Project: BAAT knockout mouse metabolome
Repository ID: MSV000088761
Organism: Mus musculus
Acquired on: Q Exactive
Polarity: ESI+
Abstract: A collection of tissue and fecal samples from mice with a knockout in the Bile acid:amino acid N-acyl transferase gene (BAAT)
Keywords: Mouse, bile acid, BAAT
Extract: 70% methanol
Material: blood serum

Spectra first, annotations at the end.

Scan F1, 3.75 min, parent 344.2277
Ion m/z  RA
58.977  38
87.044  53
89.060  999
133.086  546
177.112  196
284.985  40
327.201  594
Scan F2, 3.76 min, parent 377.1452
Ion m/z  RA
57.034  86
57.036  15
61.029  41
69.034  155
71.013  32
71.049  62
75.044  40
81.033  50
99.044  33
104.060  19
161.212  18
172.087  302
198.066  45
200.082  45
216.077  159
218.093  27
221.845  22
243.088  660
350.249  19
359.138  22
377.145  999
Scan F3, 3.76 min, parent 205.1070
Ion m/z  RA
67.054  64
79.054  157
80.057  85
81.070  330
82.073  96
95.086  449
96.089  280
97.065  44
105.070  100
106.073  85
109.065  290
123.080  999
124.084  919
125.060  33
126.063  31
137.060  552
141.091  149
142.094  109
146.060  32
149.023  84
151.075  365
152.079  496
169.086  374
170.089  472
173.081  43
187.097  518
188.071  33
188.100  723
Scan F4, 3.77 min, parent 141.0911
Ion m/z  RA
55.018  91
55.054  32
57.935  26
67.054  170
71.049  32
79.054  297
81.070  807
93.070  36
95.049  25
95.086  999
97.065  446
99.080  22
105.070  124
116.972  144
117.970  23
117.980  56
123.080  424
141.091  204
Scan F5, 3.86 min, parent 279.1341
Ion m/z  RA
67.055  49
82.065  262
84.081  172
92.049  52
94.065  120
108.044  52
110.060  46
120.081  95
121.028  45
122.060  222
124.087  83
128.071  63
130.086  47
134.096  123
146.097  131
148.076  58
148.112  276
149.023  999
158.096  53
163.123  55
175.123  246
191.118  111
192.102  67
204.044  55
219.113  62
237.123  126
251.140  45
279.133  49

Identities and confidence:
F1 (344.2277): Main product ions: 327.201 C14H31O8+, 133.086 C6H13O3+, 89.060 C4H9O2+. [M+NH4]+ of C14H30O8: heptaethylene glycol, OCCOCCOCCOCCOCCOCCOCCO. Confidence 0.95.
Structure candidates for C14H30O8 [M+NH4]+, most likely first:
  0.95 heptaethylene glycol, OCCOCCOCCOCCOCCOCCOCCO
  0.05 none of these
F2 (377.1452): Assigned ions: 243.088 C12H11N4O2+, 216.077 C11H10N3O2+, 172.087 C10H10N3+. Neutral formula C17H20N4O6 ([M+H]+); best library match Riboflavin, SMILES Cc1cc2nc3c(=O)[nH]c(=O)nc-3n(CC(O)C(O)C(O)CO)c2cc1C.
F3 (205.1070): Likely formula C9H16O5 ([M+H]+, ion C9H17O5+). Confidence 0.98.
Structure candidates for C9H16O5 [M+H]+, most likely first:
  0.14 4-hydroxynonanedioic acid, O=C(O)CCCCC(O)CCC(=O)O
  0.03 3-hydroxynonanedioic acid, O=C(O)CCCCCC(O)CC(=O)O (in silico)
  0.83 none of these
F4 (141.0911): Ion formula C8H13O2+; adduct and structure open.
F5 (279.1341): Tentative composition C14H19N2O4+. Confidence 0.52.
